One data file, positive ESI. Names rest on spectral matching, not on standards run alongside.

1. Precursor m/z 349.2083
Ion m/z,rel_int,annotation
84.0441,62,C4H6NO+
129.1015,176,C6H13N2O+
130.0491,105,C5H8NO3+
158.0807,633,C7H12NO3+
159.0837,47,
175.1073,1000,C7H15N2O3+
176.1103,74,
Annotation: Ion formula C14H29N4O6+; adduct and structure open. Class: Carboxylic acids and derivatives. Estimated probability 1.00. RT = 0.3 min

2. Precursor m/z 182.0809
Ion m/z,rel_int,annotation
91.0539,1000,C7H7+ benzyl/tropylium
92.0568,90,
95.0486,454,C6H7O+ from *c1ccc(O)cc1
105.0440,141,
107.0488,217,C7H7O+ hydroxybenzyl
118.0644,95,C8H8N+
119.0486,709,C8H7O+
123.0433,522,C7H7O2+
136.0751,753,C8H10NO+ tyrosine immonium
147.0427,73,C9H7O2+
Annotation: [M+H]+, C9H11NO3, NC(Cc1ccc(O)cc1)C(=O)O, Tyrosine [level 2] Isomers are not excluded. (Organic acids and derivatives > Carboxylic acids and derivatives). RT = 0.3 min

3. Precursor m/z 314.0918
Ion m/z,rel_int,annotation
97.0278,130,C5H5O2+
123.0429,31,
136.0611,1000,
137.0633,67,
153.0172,29,
164.0555,183,C6H6N5O+
165.0537,55,
178.0719,46,C7H8N5O+
182.0807,30,
Annotation: Formula C11H15N5O4S, ion [M+H]+. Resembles 5'-Deoxy-5'-(methylsulfinyl)adenosine (C1(O)C(CS(C)=O)OC(n2cnc3c(N)ncnc32)C1O) but not peak for peak; possibly an isomer. Belongs to Nucleosides, nucleotides, and analogues / 5'-deoxyribonucleosides. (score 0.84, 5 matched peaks). RT = 0.3 min

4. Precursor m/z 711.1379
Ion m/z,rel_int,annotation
153.0179,111,C7H5O4+
154.0204,22,
349.0530,36,
364.0554,90,
367.0632,1000,
368.0660,169,
369.0679,22,
Annotation: Ion formula C28H32NaO20+; adduct and structure open. Class: Organooxygen compounds. Estimated probability 0.96. RT = 0.5 min

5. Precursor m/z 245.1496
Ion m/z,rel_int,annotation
84.0443,73,C4H6NO+
112.0727,32,
126.0917,699,C7H12NO+
127.0488,51,C5H7N2O2+
127.0957,35,
130.0502,71,C5H8NO3+
130.0861,125,C6H12NO2+
154.0864,1000,C8H12NO2+
155.0891,69,
158.0809,867,C7H12NO3+
Annotation: Ion formula C11H21N2O4+; adduct and structure open. Class: Carboxylic acids and derivatives. Estimated probability 0.93. RT = 0.5 min.
Possible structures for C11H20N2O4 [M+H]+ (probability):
2-(butanoylamino)-5-(ethylamino)-5-oxopentanoic acid, CCCC(=O)NC(CCC(=O)NCC)C(=O)O 0.24
none of these 0.76

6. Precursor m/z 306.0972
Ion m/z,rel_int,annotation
120.0793,133,C8H10N+
122.0594,98,C7H8NO+
133.0271,81,C8H5O2+
138.0537,252,C7H8NO2+
139.0382,594,C7H7O3+
150.0550,102,C8H8NO2+
163.0387,134,C9H7O3+
168.0656,1000,C8H10NO3+
169.0685,130,
306.0959,454,C15H16NO6+ (precursor)
Annotation: C15H16NO6+; most likely C15H15NO6 as [M+H]+. No structure assigned. Estimated probability 0.95. RT = 0.5 min.
Possible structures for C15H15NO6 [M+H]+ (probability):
Nc1c(O)cc(C2Oc3cc(O)cc(O)c3CC2O)cc1O 0.15
Nc1cc(C2Oc3cc(O)cc(O)c3CC2O)cc(O)c1O (in silico) 0.04
none of these 0.81

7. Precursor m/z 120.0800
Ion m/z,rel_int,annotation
77.0379,157,C6H5+
91.0540,390,C7H7+
93.0695,40,C7H9+
95.0483,287,
102.0455,78,
103.0535,1000,C8H7+
104.0562,90,
105.0441,715,
118.0647,108,
120.0802,191,C8H10N+ (precursor)
Annotation: Ion formula C8H10N+; adduct and structure open. Estimated probability 1.00. RT = 0.5 min

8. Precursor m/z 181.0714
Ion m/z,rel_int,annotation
108.0552,104,C5H6N3+
110.0705,268,C5H8N3+
113.0336,122,C4H5N2O2+
122.0581,158,
123.0419,193,
135.0656,100,C6H7N4+
137.0816,104,C6H9N4+
138.0654,1000,C6H8N3O+
163.0606,188,C7H7N4O+
181.0715,494,C7H9N4O2+ (precursor)
Annotation: Level 2: Theobromine | C7H8N4O2 | [M+H]+ | Cn1cnc2c1c(=O)[nH]c(=O)n2C. (Imidazopyrimidines). RT = 0.6 min

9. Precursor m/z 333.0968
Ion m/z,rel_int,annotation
123.0422,54,C7H7O2+
135.0436,65,C8H7O2+
139.0387,479,C7H7O3+
153.0537,49,C8H9O3+
163.0385,250,C9H7O3+
165.0543,1000,C9H9O3+
166.0595,96,
177.0552,62,C10H9O3+
195.0641,115,C10H11O4+
223.0569,54,
Annotation: C17H17O7+; most likely C17H16O7 as [M+H]+. No structure assigned. Estimated probability 0.98. RT = 0.7 min

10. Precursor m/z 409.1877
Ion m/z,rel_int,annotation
144.0829,67,
146.0600,244,C9H8NO+
159.0909,42,C10H11N2+
160.0962,21,
170.0607,20,
188.0707,1000,C11H10NO2+
189.0737,134,
205.0978,249,C11H13N2O2+
206.1003,38,
Annotation: Ion formula C22H25N4O4+; adduct and structure open. Class: Indoles and derivatives. Estimated probability 0.99. RT = 0.9 min.
Possible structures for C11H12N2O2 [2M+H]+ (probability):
Tryptophan, NC(Cc1c[nH]c2ccccc12)C(=O)O 0.30
none of these 0.70

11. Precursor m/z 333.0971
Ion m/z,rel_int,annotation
138.0527,70,
139.0381,422,C7H7O3+
149.0587,64,C9H9O2+
163.0361,140,
165.0541,1000,C9H9O3+
166.0575,119,
181.0490,75,C9H9O4+
190.0499,166,
195.0702,73,
205.0453,76,
Annotation: C17H17O7+; most likely C17H16O7 as [M+H]+. No structure assigned. Estimated probability 0.95. RT = 1.3 min

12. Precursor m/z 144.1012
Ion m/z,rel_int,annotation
71.0484,584,C4H7O+
82.0651,65,C5H8N+
84.0438,1000,C4H6NO+
84.0801,609,C5H10N+
98.0591,113,C5H8NO+
99.0447,175,C5H7O2+
111.0667,57,
112.0755,829,C6H10NO+
126.0907,68,C7H12NO+
144.1019,256,C7H14NO2+ (precursor)
Annotation: Ion formula C7H14NO2+; adduct and structure open. Estimated probability 0.99. RT = 1.3 min

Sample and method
Source given for the study: food fermentation metagenome
Acquired on: maXis
Preparation in this study: Standard ethanol extraction of foods; C18 reversed-phase UHPLC on Bruker maXis Impact QTOF, positive polarity data-dependent MS/MS.
Sample metadata: extract: ethanol; method: C18 RP-UHPLC, positive mode, maXis Impact
Dataset: GFOP - Food - Plate6 chocolate tea egg
